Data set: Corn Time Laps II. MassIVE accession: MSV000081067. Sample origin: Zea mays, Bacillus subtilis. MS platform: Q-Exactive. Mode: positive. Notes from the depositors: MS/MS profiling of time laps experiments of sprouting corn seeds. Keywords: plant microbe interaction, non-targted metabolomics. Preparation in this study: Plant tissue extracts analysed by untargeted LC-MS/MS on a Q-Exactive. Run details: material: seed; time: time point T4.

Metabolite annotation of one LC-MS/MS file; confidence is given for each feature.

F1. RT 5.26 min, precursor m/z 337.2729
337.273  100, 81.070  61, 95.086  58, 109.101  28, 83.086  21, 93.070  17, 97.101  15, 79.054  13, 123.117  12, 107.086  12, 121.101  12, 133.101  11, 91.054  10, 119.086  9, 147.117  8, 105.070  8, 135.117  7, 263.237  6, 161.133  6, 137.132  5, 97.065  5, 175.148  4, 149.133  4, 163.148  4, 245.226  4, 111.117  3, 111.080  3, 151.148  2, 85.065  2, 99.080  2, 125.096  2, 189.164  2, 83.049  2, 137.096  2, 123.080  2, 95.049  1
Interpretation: Composition C21H37O3+; not identified further.
Peak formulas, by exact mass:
337.273 C21H37O3+ precursor
263.237 C18H31O+ (loss of C3H6O2)
245.226 C18H29+ (loss of C3H8O3)
175.148 C13H19+
163.148 C12H19+
161.133 C12H17+
149.133 C11H17+
147.117 C11H15+
137.132 C10H17+
135.117 C10H15+
133.101 C10H13+
123.117 C9H15+
121.101 C9H13+
119.086 C9H11+
111.117 C8H15+
111.080 C7H11O+
109.101 C8H13+
107.086 C8H11+
105.070 C8H9+
97.101 C7H13+
97.065 C6H9O+
95.086 C7H11+
93.070 C7H9+
91.054 C7H7+
83.086 C6H11+
81.070 C6H9+
79.054 C6H7+

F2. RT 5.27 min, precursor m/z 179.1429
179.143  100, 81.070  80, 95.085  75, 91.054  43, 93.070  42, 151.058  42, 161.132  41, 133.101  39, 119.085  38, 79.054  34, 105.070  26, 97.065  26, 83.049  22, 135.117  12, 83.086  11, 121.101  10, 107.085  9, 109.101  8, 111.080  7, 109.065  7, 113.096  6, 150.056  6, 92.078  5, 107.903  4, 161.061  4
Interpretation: Composition C12H19O+; not identified further.
Peak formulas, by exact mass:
179.143 C12H19O+ precursor
161.132 C12H17+ (loss of H2O)
135.117 C10H15+ (loss of C2H4O)
133.101 C10H13+ (loss of C2H6O)
121.101 C9H13+ (loss of C3H6O)
119.085 C9H11+ (loss of C3H8O)
113.096 C7H13O+ (loss of C5H6)
111.080 C7H11O+ (loss of C5H8)
109.101 C8H13+ (loss of C4H6O)
109.065 C7H9O+ (loss of C5H10)
107.085 C8H11+ (loss of C4H8O)
105.070 C8H9+ (loss of C4H10O)
97.065 C6H9O+ (loss of C6H10)
95.085 C7H11+ (loss of C5H8O)
93.070 C7H9+ (loss of C5H10O)
91.054 C7H7+ (loss of C5H12O)
83.086 C6H11+ (loss of C6H8O)
83.049 C5H7O+ (loss of C7H12)
81.070 C6H9+ (loss of C6H10O)
79.054 C6H7+

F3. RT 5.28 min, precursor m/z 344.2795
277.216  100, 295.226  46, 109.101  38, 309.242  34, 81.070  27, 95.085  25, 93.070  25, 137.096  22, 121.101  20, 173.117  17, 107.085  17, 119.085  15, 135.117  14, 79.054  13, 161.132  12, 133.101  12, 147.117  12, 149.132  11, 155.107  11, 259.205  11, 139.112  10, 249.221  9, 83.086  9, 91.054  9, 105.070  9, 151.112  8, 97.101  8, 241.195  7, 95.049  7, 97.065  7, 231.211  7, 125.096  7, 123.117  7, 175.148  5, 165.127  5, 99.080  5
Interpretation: Composition C19H38NO4+; not identified further. Class: Fatty Acyls.
Peak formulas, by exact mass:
309.242 C19H33O3+ (loss of H2O + NH3)
295.226 C18H31O3+ (loss of CH7NO)
277.216 C18H29O2+ (loss of CH9NO2)
259.205 C18H27O+ (loss of CH11NO3)
249.221 C17H29O+ (loss of C2H9NO3)
241.195 C18H25+
231.211 C17H27+
175.148 C13H19+
173.117 C9H17O3+
165.127 C11H17O+
161.132 C12H17+
155.107 C9H15O2+
151.112 C10H15O+
149.132 C11H17+
147.117 C11H15+
139.112 C9H15O+
137.096 C9H13O+
135.117 C10H15+
133.101 C10H13+
125.096 C8H13O+
123.117 C9H15+
121.101 C9H13+
119.085 C9H11+
109.101 C8H13+
107.085 C8H11+
105.070 C8H9+
99.080 C6H11O+
97.101 C7H13+
97.065 C6H9O+
95.085 C7H11+
95.049 C6H7O+
93.070 C7H9+
91.054 C7H7+
83.086 C6H11+
81.070 C6H9+
79.054 C6H7+

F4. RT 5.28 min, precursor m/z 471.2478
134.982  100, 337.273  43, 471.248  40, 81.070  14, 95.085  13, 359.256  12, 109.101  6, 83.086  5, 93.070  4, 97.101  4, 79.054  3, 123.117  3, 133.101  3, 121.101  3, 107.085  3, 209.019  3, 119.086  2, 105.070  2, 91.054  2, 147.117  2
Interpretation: C22H41NaO7P+; most likely C22H41O7P as [M+Na]+. No structure assigned. Class: Glycerophospholipids.
Peak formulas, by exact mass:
471.248 C22H41NaO7P+ precursor
359.256 C21H36NaO3+
337.273 C21H37O3+
134.982 CH5NaO4P+
109.101 C8H13+
95.085 C7H11+
93.070 C7H9+
83.086 C6H11+
81.070 C6H9+
Structure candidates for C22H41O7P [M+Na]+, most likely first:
CCCCCC=CCC=CCCCCCCCC(=O)OCC(O)COP(=O)(O)OC 0.43
CCCCCC=CCC=CCCCCCCCC(=O)OC(CO)COP(=O)(O)OC (in silico) 0.06
something else 0.51

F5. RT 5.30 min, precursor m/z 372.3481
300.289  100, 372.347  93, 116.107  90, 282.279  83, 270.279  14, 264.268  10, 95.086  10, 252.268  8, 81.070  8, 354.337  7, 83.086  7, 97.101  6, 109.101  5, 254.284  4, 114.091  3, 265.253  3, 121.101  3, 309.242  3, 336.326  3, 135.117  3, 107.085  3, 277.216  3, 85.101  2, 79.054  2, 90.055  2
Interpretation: C22H46NO3+; most likely C22H45NO3 as [M+H]+. No structure assigned.
Peak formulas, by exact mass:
372.347 C22H46NO3+ precursor
354.337 C22H44NO2+ (loss of H2O)
300.289 C18H38NO2+ (loss of C4H8O)
282.279 C18H36NO+ (loss of C4H10O2)
270.279 C17H36NO+
254.284 C17H36N+
252.268 C17H34N+
116.107 C6H14NO+
109.101 C8H13+
97.101 C7H13+
95.086 C7H11+
83.086 C6H11+
81.070 C6H9+

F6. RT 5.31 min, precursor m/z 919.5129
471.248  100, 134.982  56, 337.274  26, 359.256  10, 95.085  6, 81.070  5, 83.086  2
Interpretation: Composition C44H82NaO14P2+; not identified further.
Peak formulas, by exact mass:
359.256 C21H36NaO3+
337.274 C21H37O3+
134.982 CH5NaO4P+
95.085 C7H11+
81.070 C6H9+

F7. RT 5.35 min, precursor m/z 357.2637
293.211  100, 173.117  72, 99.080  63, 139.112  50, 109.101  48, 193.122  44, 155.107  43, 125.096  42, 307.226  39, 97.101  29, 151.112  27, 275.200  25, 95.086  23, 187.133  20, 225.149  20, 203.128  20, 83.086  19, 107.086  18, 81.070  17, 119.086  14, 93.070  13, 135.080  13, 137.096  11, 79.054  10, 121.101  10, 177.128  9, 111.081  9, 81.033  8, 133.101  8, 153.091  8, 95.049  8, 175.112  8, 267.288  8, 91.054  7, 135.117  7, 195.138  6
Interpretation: C20H37O5+; most likely C20H36O5 as [M+H]+. No structure assigned.
Peak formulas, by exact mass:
307.226 C19H31O3+ (loss of CH6O2)
293.211 C18H29O3+ (loss of C2H8O2)
275.200 C18H27O2+ (loss of C2H10O3)
225.149 C13H21O3+
203.128 C10H19O4+
195.138 C12H19O2+
193.122 C12H17O2+
187.133 C10H19O3+
177.128 C12H17O+
175.112 C12H15O+
173.117 C9H17O3+
155.107 C9H15O2+
153.091 C9H13O2+
151.112 C10H15O+
139.112 C9H15O+
137.096 C9H13O+
135.117 C10H15+
135.080 C9H11O+
133.101 C10H13+
125.096 C8H13O+
121.101 C9H13+
119.086 C9H11+
111.081 C7H11O+
109.101 C8H13+
107.086 C8H11+
99.080 C6H11O+
97.101 C7H13+
95.086 C7H11+
95.049 C6H7O+
93.070 C7H9+
91.054 C7H7+
83.086 C6H11+
81.070 C6H9+
81.033 C5H5O+
79.054 C6H7+

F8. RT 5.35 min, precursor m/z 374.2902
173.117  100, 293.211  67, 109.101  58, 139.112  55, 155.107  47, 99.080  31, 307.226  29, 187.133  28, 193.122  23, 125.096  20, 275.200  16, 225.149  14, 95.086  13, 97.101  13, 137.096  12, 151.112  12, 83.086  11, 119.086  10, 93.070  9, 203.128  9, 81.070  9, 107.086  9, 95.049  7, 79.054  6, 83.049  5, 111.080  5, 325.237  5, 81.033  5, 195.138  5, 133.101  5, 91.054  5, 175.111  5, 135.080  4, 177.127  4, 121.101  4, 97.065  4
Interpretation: C20H40NO5+; most likely C20H36O5 as [M+NH4]+. No structure assigned. Class: Fatty Acyls.
Peak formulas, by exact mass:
325.237 C19H33O4+ (loss of CH7NO)
307.226 C19H31O3+ (loss of CH9NO2)
293.211 C18H29O3+ (loss of C2H11NO2)
275.200 C18H27O2+ (loss of C2H13NO3)
203.128 C10H19O4+
195.138 C12H19O2+
193.122 C12H17O2+
187.133 C10H19O3+
177.127 C12H17O+
175.111 C12H15O+
173.117 C9H17O3+
155.107 C9H15O2+
151.112 C10H15O+
139.112 C9H15O+
137.096 C9H13O+
135.080 C9H11O+
133.101 C10H13+
125.096 C8H13O+
119.086 C9H11+
111.080 C7H11O+
109.101 C8H13+
107.086 C8H11+
99.080 C6H11O+
97.101 C7H13+
95.086 C7H11+
95.049 C6H7O+
93.070 C7H9+
91.054 C7H7+
83.086 C6H11+
83.049 C5H7O+
81.070 C6H9+
81.033 C5H5O+
79.054 C6H7+

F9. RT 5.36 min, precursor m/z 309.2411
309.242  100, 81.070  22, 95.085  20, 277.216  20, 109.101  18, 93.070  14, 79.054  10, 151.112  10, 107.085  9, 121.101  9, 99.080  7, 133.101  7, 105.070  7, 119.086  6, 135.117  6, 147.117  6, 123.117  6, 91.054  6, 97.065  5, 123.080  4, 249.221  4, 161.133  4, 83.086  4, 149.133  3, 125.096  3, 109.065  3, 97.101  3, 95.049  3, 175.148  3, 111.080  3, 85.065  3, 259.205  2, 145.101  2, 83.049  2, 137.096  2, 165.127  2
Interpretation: Composition C19H33O3+; not identified further.
Peak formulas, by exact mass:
309.242 C19H33O3+ precursor
277.216 C18H29O2+ (loss of CH4O)
259.205 C18H27O+ (loss of CH6O2)
249.221 C17H29O+ (loss of C2H4O2)
175.148 C13H19+
165.127 C11H17O+
161.133 C12H17+
151.112 C10H15O+
149.133 C11H17+
147.117 C11H15+
145.101 C11H13+
137.096 C9H13O+
135.117 C10H15+
133.101 C10H13+
125.096 C8H13O+
123.117 C9H15+
123.080 C8H11O+
121.101 C9H13+
119.086 C9H11+
111.080 C7H11O+
109.101 C8H13+
109.065 C7H9O+
107.085 C8H11+
105.070 C8H9+
99.080 C6H11O+
97.101 C7H13+
97.065 C6H9O+
95.085 C7H11+
95.049 C6H7O+
93.070 C7H9+
91.054 C7H7+
85.065 C5H9O+
83.086 C6H11+
83.049 C5H7O+
81.070 C6H9+
79.054 C6H7+

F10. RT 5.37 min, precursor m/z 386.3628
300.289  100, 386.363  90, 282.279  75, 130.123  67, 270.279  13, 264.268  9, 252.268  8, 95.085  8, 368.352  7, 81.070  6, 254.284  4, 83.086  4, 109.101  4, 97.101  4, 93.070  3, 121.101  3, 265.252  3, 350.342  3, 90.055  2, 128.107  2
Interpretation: C23H48NO3+; most likely C23H47NO3 as [M+H]+. No structure assigned.
Peak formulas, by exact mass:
386.363 C23H48NO3+ precursor
368.352 C23H46NO2+ (loss of H2O)
300.289 C18H38NO2+ (loss of C5H10O)
282.279 C18H36NO+
270.279 C17H36NO+
254.284 C17H36N+
252.268 C17H34N+
130.123 C7H16NO+
95.085 C7H11+
83.086 C6H11+
81.070 C6H9+

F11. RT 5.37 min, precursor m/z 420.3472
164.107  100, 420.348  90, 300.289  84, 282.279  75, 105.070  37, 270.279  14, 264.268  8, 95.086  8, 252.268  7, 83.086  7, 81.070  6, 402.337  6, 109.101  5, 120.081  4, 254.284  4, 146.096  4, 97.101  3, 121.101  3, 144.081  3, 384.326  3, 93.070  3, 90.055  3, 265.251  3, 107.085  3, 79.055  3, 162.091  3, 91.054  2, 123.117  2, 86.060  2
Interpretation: C26H46NO3+; most likely C26H45NO3 as [M+H]+. No structure assigned.
Peak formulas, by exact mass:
420.348 C26H46NO3+ precursor
402.337 C26H44NO2+ (loss of H2O)
300.289 C18H38NO2+
282.279 C18H36NO+
270.279 C17H36NO+
264.268 C18H34N+
254.284 C17H36N+
252.268 C17H34N+
164.107 C10H14NO+
120.081 C8H10N+
109.101 C8H13+
105.070 C8H9+
95.086 C7H11+
83.086 C6H11+
81.070 C6H9+

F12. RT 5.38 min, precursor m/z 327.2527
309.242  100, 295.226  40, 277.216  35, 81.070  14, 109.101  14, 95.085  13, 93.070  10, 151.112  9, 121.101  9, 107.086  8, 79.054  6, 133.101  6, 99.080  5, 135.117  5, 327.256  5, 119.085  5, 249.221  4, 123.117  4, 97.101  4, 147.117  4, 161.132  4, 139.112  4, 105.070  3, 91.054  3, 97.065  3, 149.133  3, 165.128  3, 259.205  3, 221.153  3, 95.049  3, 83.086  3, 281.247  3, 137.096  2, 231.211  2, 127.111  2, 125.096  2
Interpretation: C19H35O4+; most likely C19H34O4 as [M+H]+. No structure assigned.
Peak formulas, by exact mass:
327.256 C19H35O4+ precursor
309.242 C19H33O3+ (loss of H2O)
295.226 C18H31O3+ (loss of CH4O)
277.216 C18H29O2+ (loss of CH6O2)
249.221 C17H29O+ (loss of C2H6O3)
151.112 C10H15O+
135.117 C10H15+
133.101 C10H13+
123.117 C9H15+
121.101 C9H13+
119.085 C9H11+
109.101 C8H13+
107.086 C8H11+
99.080 C6H11O+
97.101 C7H13+
95.085 C7H11+
93.070 C7H9+
81.070 C6H9+
79.054 C6H7+

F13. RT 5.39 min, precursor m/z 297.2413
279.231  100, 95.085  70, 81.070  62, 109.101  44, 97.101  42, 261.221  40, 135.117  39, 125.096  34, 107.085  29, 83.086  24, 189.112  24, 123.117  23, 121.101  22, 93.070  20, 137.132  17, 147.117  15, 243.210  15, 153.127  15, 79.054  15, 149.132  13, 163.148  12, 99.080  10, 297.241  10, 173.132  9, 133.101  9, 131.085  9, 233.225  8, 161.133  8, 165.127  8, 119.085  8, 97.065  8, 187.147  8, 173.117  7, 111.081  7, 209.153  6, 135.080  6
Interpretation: Composition C18H33O3+; not identified further.
Peak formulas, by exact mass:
297.241 C18H33O3+ precursor
279.231 C18H31O2+ (loss of H2O)
261.221 C18H29O+ (loss of 2 H2O)
243.210 C18H27+ (loss of 3 H2O)
233.225 C17H29+ (loss of CH2O2 + H2O)
209.153 C13H21O2+ (loss of C5H12O)
173.117 C9H17O3+
165.127 C11H17O+
163.148 C12H19+
161.133 C12H17+
153.127 C10H17O+
149.132 C11H17+
147.117 C11H15+
137.132 C10H17+
135.117 C10H15+
135.080 C9H11O+
133.101 C10H13+
131.085 C10H11+
125.096 C8H13O+
123.117 C9H15+
121.101 C9H13+
119.085 C9H11+
111.081 C7H11O+
109.101 C8H13+
107.085 C8H11+
99.080 C6H11O+
97.101 C7H13+
97.065 C6H9O+
95.085 C7H11+
93.070 C7H9+
83.086 C6H11+
81.070 C6H9+
79.054 C6H7+

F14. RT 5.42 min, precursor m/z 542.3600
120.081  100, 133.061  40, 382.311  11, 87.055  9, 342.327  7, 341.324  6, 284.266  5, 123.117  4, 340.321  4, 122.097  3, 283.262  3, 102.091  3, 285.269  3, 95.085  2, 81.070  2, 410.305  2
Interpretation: C31H48N3O5+; most likely C31H47N3O5 as [M+H]+. No structure assigned. Class: Carboxylic acids and derivatives.
Peak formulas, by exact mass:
382.311 C26H40NO+
133.061 C4H9N2O3+
120.081 C8H10N+
87.055 C3H7N2O+
Structure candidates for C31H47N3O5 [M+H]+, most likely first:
CCCCCC=CCC=CCCCCCCCC(=O)NC(Cc1ccccc1)C(=O)NC(CC(N)=O)C(=O)O (in silico) 0.16
CCCCCC=CCC=CCCCCCCCC(=O)NC(CC(N)=O)C(=O)NC(Cc1ccccc1)C(=O)O (in silico) 0.05
something else 0.79

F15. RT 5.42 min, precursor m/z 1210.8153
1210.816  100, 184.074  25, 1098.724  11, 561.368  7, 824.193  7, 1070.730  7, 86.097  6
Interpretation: Unknown.

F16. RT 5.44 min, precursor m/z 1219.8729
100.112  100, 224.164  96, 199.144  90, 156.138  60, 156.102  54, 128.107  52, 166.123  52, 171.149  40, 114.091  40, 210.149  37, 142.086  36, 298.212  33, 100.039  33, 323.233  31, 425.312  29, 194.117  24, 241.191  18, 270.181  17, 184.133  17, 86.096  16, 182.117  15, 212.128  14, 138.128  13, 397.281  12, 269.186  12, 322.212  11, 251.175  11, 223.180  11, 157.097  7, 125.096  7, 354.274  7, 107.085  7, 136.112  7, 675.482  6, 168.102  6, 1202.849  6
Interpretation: C62H115N12O12+; most likely C62H111N11O12 as [M+NH4]+. No structure assigned. Class: Peptidomimetics.
Peak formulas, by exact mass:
1202.849 C62H112N11O12+ (loss of NH3)
354.274 C19H36N3O3+
323.233 C18H31N2O3+
322.212 C17H28N3O3+
298.212 C15H28N3O3+
270.181 C13H24N3O3+
269.186 C14H25N2O3+
251.175 C14H23N2O2+
241.191 C13H25N2O2+
224.164 C13H22NO2+
223.180 C13H23N2O+
212.128 C11H18NO3+
210.149 C12H20NO2+
199.144 C10H19N2O2+
194.117 C11H16NO2+
184.133 C10H18NO2+
182.117 C10H16NO2+
171.149 C9H19N2O+
168.102 C9H14NO2+
166.123 C10H16NO+
157.097 C7H13N2O2+
156.138 C9H18NO+
156.102 C8H14NO2+
142.086 C7H12NO2+
138.128 C9H16N+
136.112 C9H14N+
128.107 C7H14NO+
125.096 C8H13O+
114.091 C6H12NO+
107.085 C8H11+
100.112 C6H14N+
100.039 C4H6NO2+
86.096 C5H12N+

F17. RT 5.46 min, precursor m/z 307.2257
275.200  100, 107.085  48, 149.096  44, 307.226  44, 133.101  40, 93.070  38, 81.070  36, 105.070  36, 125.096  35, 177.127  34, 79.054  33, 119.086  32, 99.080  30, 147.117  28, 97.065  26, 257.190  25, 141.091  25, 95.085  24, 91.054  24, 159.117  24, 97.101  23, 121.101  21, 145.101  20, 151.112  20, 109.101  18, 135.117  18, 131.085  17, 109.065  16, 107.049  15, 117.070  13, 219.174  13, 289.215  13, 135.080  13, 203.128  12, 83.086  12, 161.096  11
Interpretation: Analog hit: FA 18:2;O3 | [M+H-2H2O]+ | delta +14.0157 | +CH2. That gives C19H31O3+. Suggests one more CH2 (methylated form or homolog). The scaffold is a hypothesis.
Peak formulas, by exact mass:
307.226 C19H31O3+ precursor
289.215 C19H29O2+ (loss of H2O)
275.200 C18H27O2+ (loss of CH4O)
257.190 C18H25O+ (loss of CH6O2)
177.127 C12H17O+
159.117 C12H15+
151.112 C10H15O+
149.096 C10H13O+
147.117 C11H15+
145.101 C11H13+
135.117 C10H15+
135.080 C9H11O+
133.101 C10H13+
131.085 C10H11+
125.096 C8H13O+
121.101 C9H13+
119.086 C9H11+
117.070 C9H9+
109.101 C8H13+
109.065 C7H9O+
107.085 C8H11+
107.049 C7H7O+
105.070 C8H9+
97.101 C7H13+
97.065 C6H9O+
95.085 C7H11+
93.070 C7H9+
91.054 C7H7+
83.086 C6H11+
81.070 C6H9+
79.054 C6H7+

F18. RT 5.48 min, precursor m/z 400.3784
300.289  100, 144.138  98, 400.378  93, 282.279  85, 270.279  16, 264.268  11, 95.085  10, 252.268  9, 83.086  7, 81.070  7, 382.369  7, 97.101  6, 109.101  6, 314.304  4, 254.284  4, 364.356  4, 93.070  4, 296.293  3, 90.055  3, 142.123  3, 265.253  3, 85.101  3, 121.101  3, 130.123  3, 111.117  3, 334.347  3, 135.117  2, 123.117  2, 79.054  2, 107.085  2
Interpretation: C24H50NO3+; most likely C24H49NO3 as [M+H]+. No structure assigned.
Peak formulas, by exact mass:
400.378 C24H50NO3+ precursor
382.369 C24H48NO2+ (loss of H2O)
314.304 C19H40NO2+ (loss of C5H10O)
300.289 C18H38NO2+
282.279 C18H36NO+
270.279 C17H36NO+
254.284 C17H36N+
252.268 C17H34N+
144.138 C8H18NO+
109.101 C8H13+
97.101 C7H13+
95.085 C7H11+
83.086 C6H11+
81.070 C6H9+
